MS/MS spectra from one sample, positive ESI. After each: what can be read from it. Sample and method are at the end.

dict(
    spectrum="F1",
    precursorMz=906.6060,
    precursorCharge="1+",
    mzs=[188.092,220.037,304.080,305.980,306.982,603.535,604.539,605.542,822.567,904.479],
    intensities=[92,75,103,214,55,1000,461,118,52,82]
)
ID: C47H89NO13P+; most likely C47H88NO13P as [M+H]+. No structure assigned. Class: Glycerophospholipids. RT = 10.0 min.
Peak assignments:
  188.092 C8H14NO4+
  220.037 C7H11NO5P+
  304.080 C15H14NO6+
  603.535 C39H71O4+
Possible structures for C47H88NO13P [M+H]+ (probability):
  CCCCCC=CCC=CCCCCCCCC(=O)OC(COC(=O)CCCCCCCCCCCCCCCCC)COP(=O)(O)OCCNCC1(O)OCC(O)C(O)C1O: 0.46
  something else: 0.54

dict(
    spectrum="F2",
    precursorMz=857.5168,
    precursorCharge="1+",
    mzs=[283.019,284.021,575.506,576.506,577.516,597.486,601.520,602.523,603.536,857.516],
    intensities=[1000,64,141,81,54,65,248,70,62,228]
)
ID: C43H79NaO13P+; most likely C43H79O13P as [M+Na]+. No structure assigned. Class: Glycerophospholipids. RT = 9.8 min

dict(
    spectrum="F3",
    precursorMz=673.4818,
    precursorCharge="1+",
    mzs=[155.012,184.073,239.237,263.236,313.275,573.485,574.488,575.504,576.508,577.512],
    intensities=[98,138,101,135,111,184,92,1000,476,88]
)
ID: C37H70O8P+; most likely C37H69O8P as [M+H]+. No structure assigned. Class: Glycerophospholipids. RT = 10.5 min.
Peak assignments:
  184.073 C9H12O4+•
  239.237 C16H31O+
  263.236 C18H31O+
  573.485 C37H65O4+
  575.504 C37H67O4+

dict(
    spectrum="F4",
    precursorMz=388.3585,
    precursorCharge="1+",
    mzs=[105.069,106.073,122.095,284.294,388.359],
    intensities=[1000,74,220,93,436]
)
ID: Composition C26H46NO+; not identified further. Class: Fatty Acyls. RT = 10.0 min.
Peak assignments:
  105.069 C8H9+
  284.294 C18H38NO+
  388.359 C26H46NO+ (precursor)

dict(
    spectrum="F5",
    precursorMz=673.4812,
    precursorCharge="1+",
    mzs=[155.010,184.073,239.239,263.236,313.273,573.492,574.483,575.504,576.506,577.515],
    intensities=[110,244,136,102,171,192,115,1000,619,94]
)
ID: C37H70O8P+; most likely C37H69O8P as [M+H]+. No structure assigned. Class: Glycerophospholipids. RT = 10.5 min.
Peak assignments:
  155.010 C3H8O5P+
  184.073 C9H12O4+•
  263.236 C18H31O+
  313.273 C19H37O3+
  575.504 C37H67O4+
  576.506 C37H68O4+•
  577.515 C37H69O4+

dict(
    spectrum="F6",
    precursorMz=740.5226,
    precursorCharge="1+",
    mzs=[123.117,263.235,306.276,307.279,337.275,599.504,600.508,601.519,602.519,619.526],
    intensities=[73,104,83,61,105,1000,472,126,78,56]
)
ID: [M+H]+ of PE 36:4, C41H74NO8P (rule-based lipid annotation). RT = 10.8 min.
Peak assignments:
  123.117 C9H15+
  263.235 C18H31O+
  337.275 C24H35N+•
  599.504 C39H67O4+
  601.519 C39H69O4+
  619.526 C39H71O5+

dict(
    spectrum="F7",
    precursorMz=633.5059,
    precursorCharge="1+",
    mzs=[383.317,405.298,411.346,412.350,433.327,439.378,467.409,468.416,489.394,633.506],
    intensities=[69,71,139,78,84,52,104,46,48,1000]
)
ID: C37H70NaO6+; most likely C37H70O6 as [M+Na]+. No structure assigned. Class: Glycerolipids. RT = 9.6 min.
Peak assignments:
  405.298 C23H42NaO4+
  411.346 C25H47O4+
  433.327 C25H46NaO4+
  439.378 C27H51O4+
  467.409 C29H55O4+
  633.506 C37H70NaO6+ (precursor)

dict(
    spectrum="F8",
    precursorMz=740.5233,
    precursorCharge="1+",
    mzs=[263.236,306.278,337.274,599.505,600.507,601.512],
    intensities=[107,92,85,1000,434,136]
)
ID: Level 3: PE 36:4 | C41H74NO8P | [M+H]+. RT = 10.9 min.
Peak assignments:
  263.236 C18H31O+
  306.278 C20H36NO+
  337.274 C21H37O3+

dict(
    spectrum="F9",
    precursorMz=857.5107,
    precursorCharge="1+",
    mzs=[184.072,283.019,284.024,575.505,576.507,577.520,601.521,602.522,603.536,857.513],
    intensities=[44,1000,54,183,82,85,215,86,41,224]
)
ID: C43H79NaO13P+; most likely C43H79O13P as [M+Na]+. No structure assigned. Class: Glycerophospholipids. RT = 9.6 min

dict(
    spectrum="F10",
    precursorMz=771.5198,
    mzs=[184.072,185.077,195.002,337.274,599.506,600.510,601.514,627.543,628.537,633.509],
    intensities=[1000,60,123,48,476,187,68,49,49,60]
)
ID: No annotation. RT = 10.1 min

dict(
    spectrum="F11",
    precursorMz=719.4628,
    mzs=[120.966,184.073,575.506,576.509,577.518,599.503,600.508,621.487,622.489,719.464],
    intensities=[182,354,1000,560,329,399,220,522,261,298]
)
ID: No confident match or formula. RT = 10.4 min

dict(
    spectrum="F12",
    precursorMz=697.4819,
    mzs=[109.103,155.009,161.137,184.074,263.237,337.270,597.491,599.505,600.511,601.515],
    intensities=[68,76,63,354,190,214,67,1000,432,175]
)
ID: Unknown. RT = 9.4 min

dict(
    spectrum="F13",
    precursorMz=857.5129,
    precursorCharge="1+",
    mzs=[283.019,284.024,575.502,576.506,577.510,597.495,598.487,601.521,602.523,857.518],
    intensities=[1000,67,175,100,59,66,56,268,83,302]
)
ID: C43H79NaO13P+; most likely C43H79O13P as [M+Na]+. No structure assigned. Class: Glycerophospholipids. RT = 9.6 min.
Peak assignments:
  597.495 C34H71NaO4P+
  857.518 C43H79NaO13P+ (precursor)

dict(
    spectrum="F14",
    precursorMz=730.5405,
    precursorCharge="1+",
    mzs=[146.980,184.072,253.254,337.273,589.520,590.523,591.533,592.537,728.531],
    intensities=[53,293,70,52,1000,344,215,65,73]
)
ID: Composition C40H77NO8P+; not identified further. Class: Glycerophospholipids. RT = 10.4 min.
Peak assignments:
  184.072 C5H15NO4P+
  337.273 C21H37O3+
  589.520 C38H69O4+
  591.533 C38H71O4+

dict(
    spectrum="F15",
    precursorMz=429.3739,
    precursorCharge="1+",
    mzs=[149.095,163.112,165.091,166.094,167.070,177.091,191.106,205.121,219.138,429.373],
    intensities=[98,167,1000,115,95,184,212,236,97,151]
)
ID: Composition C29H49O2+; not identified further. Class: Prenol lipids. RT = 10.7 min.
Peak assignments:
  149.095 C10H13O+
  163.112 C11H15O+
  165.091 C10H13O2+
  177.091 C11H13O2+
  191.106 C12H15O2+
  205.121 C13H17O2+
  429.373 C29H49O2+ (precursor)
Possible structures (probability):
  Cc1c(C)c2c(c(C)c1O)C=CC(C)(CCCC(C)CCCC(C)CCCC(C)C)O2 as [M+H]+: 0.12
  Tocopherylquinone, CC1=C(C)C(=O)C(CCC(C)(O)CCCC(C)CCCC(C)CCCC(C)C)=C(C)C1=O as [M+H-H2O]+: 0.09
  Cc1c(C)c2c(c(C)c1O)CCC(C)(CCCC(C)CCCC(C)CCCC(C)(C)O)O2 as [M+H-H2O]+: 0.04
  13-hydroxy-alpha-tocopherol, Cc1c(C)c2c(c(C)c1O)CCC(C)(CCCC(C)CCCC(C)CCCC(C)CO)O2 as [M+H-H2O]+: 0.03
  something else: 0.72

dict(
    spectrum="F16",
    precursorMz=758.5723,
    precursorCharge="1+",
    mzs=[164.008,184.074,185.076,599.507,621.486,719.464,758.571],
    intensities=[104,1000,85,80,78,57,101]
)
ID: PC 34:2, C42H80NO8P, [M+H]+; phosphatidylcholine by its class-specific fragments. Sum composition; the individual chains are not resolved. RT = 11.1 min

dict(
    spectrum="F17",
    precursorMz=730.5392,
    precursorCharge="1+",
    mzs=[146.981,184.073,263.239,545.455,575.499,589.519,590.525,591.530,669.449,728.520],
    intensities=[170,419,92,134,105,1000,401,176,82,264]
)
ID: Composition C40H77NO8P+; not identified further. Class: Glycerophospholipids. RT = 10.5 min.
Peak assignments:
  184.073 C5H15NO4P+
  545.455 C35H61O4+
  575.499 C37H67O4+
  589.519 C38H69O4+

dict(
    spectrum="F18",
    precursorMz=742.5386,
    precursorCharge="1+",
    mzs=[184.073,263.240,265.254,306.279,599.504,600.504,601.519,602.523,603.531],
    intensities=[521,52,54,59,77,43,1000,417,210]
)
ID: Composition C41H77NO8P+; not identified further. Class: Glycerophospholipids. RT = 9.9 min.
Peak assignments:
  184.073 C5H15NO4P+
  306.279 C20H36NO+
  599.504 C39H67O4+
  601.519 C39H69O4+
  603.531 C39H71O4+

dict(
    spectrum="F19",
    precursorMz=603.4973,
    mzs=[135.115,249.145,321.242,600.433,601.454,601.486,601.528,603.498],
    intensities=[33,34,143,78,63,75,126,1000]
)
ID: Unassigned. RT = 11.0 min

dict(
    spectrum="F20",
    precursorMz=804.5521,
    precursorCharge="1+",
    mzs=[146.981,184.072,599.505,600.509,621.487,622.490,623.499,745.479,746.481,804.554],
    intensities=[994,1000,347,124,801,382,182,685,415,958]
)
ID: Composition C44H80NNaO8P+; not identified further. Class: Glycerophospholipids. RT = 9.8 min.
Peak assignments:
  146.981 C2H5NaO4P+
  621.487 C41H65O4+
  745.479 C41H71NaO8P+
  746.481 C41H72NaO8P+•
  804.554 C44H80NNaO8P+ (precursor)

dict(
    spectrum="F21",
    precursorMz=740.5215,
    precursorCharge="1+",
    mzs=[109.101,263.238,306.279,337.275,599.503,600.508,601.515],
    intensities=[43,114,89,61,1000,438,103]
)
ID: PE 36:4, C41H74NO8P, [M+H]+; phosphatidylethanolamine by its class-specific fragments. Sum composition; the individual chains are not resolved. RT = 10.9 min.
Peak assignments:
  109.101 C8H13+
  306.279 C20H36NO+
  599.503 C39H67O4+
  601.515 C39H69O4+

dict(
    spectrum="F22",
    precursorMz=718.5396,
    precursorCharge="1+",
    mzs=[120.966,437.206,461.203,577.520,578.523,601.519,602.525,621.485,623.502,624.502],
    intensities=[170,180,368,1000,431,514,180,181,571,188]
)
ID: Lipid: PE 34:1 (C39H76NO8P, [M+H]+). RT = 11.1 min.
Peak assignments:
  577.520 C37H69O4+
  621.485 C34H70O7P+

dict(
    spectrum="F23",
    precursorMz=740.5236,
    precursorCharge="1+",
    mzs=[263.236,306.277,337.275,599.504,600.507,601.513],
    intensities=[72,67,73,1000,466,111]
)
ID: phosphatidylethanolamine; PE 36:4; C41H74NO8P; [M+H]+. RT = 10.9 min.
Peak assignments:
  263.236 C18H31O+
  306.277 C20H36NO+
  599.504 C39H67O4+

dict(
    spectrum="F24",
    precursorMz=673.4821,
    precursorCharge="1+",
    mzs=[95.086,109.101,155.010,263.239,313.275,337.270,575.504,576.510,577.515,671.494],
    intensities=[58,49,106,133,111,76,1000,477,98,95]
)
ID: C37H70O8P+; most likely C37H69O8P as [M+H]+. No structure assigned. Class: Glycerophospholipids. RT = 11.2 min.
Peak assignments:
  109.101 C8H13+
  155.010 C3H8O5P+
  575.504 C37H67O4+

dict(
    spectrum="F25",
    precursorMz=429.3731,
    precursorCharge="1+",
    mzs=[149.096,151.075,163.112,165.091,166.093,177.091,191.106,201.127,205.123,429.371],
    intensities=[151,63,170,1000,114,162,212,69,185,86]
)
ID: Composition C29H49O2+; not identified further. Class: Prenol lipids. RT = 10.6 min.
Peak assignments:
  149.096 C10H13O+
  151.075 C9H11O2+
  163.112 C11H15O+
  165.091 C10H13O2+
  177.091 C11H13O2+
  191.106 C12H15O2+
  201.127 C14H17O+
  205.123 C13H17O2+
  429.371 C29H49O2+ (precursor)
Possible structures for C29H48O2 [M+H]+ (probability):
  Cc1c(C)c2c(c(C)c1O)CCC(C)(C=CCC(C)CCCC(C)CCCC(C)C)O2: 0.26
  something else: 0.74

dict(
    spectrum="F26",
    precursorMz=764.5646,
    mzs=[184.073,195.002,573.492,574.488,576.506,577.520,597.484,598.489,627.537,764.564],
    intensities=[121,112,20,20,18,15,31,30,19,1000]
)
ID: No confident match or formula. RT = 10.5 min

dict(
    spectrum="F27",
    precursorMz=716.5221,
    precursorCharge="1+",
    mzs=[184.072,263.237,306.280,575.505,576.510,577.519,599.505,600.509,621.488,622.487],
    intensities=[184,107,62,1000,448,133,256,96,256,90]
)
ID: Composition C39H75NO8P+; not identified further. Class: Glycerophospholipids. RT = 10.2 min.
Peak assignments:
  184.072 C5H15NO4P+
  263.237 C18H31O+
  577.519 C37H69O4+
  621.488 C37H68NO4P+•

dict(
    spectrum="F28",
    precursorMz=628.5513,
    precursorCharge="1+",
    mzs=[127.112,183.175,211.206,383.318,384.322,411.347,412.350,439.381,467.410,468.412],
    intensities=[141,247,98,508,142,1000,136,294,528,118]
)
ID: C37H74NO6+; most likely C37H70O6 as [M+NH4]+. No structure assigned. Class: Glycerolipids. RT = 9.7 min.
Peak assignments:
  127.112 C8H15O+
  183.175 C12H23O+
  211.206 C14H27O+
  411.347 C25H47O4+
  467.410 C29H55O4+

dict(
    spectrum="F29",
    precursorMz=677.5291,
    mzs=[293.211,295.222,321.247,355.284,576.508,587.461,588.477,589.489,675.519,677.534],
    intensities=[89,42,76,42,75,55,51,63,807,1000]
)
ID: Not annotated. RT = 11.7 min

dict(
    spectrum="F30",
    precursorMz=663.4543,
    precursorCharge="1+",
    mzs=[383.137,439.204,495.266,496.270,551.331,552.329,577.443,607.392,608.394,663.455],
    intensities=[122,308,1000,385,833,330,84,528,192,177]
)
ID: C42H63O4P, seen as [M+H]+. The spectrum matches Tris(2,4-di-tert-butylphenyl)phosphate, CC(C)(C)c1ccc(OP(=O)(Oc2ccc(C(C)(C)C)cc2C(C)(C)C)Oc2ccc(C(C)(C)C)cc2C(C)(C)C)c(C(C)(C)C)c1 (MSI level 2). Belongs to Organic phosphoric acids and derivatives. RT = 11.8 min.
Peak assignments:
  383.137 C22H24O4P+
  439.204 C26H32O4P+
  495.266 C30H40O4P+
  607.392 C38H56O4P+
  663.455 C42H64O4P+ (precursor)

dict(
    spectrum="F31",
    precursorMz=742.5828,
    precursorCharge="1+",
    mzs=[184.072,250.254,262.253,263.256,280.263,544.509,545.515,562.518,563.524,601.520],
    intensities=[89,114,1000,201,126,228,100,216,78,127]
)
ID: C42H80NO9+; most likely C42H79NO9 as [M+H]+. No structure assigned. Class: Sphingolipids. RT = 10.5 min.
Peak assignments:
  262.253 C18H32N+
  280.263 C18H34NO+
  544.509 C36H66NO2+
  562.518 C36H68NO3+
  601.520 C39H69O4+

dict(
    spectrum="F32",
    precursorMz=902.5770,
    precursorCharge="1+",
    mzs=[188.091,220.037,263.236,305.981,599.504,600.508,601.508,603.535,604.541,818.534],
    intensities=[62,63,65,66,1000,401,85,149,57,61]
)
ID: C47H85NO13P+; most likely C47H84NO13P as [M+H]+. No structure assigned. Class: Glycerophospholipids. RT = 10.2 min.
Peak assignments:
  188.091 C8H14NO4+
  220.037 C7H11NO5P+
  263.236 C18H31O+
  599.504 C39H67O4+
Possible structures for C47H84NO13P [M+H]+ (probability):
  CCCCCC=CCC=CCCCCCCCC(=O)OCC(COP(=O)(O)OCCNCC1(O)OCC(O)C(O)C1O)OC(=O)CCCCCCCC=CCC=CCCCCC (in silico): 0.22
  something else: 0.78

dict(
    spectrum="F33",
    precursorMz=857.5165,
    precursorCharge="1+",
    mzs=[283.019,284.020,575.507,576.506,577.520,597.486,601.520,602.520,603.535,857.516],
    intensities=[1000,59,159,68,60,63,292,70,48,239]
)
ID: C43H79NaO13P+; most likely C43H79O13P as [M+Na]+. No structure assigned. Class: Glycerophospholipids. RT = 9.8 min.
Peak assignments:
  577.520 C37H69O4+
  601.520 C39H69O4+
  603.535 C39H71O4+
  857.516 C43H79NaO13P+ (precursor)

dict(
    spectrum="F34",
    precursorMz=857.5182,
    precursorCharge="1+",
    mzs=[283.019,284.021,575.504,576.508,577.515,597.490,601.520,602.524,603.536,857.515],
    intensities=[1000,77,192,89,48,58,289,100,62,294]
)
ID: C43H79NaO13P+; most likely C43H79O13P as [M+Na]+. No structure assigned. Class: Glycerophospholipids. RT = 9.9 min.
Peak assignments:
  575.504 C37H67O4+
  601.520 C39H69O4+
  857.515 C43H79NaO13P+ (precursor)

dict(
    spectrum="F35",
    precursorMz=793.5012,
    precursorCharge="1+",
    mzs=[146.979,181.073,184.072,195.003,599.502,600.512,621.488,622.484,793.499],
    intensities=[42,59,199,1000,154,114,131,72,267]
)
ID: Composition C42H75NaO10P+; not identified further. Class: Glycerophospholipids. RT = 10.2 min.
Peak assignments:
  184.072 C9H12O4+•
  195.003 C3H9NaO6P+
  600.512 C39H68O4+•
  793.499 C42H75NaO10P+ (precursor)

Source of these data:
Source given for the study: food metagenome
Instrument: maXis
Extract: ethanol-water (19:1)
Setting: solid material, frozen
Food category: food_source_complex
Method: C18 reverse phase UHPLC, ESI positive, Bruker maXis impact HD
Material: Chocolate_sweet_or_dark
Data set: GFOP - Food - Beverage - Data set 1
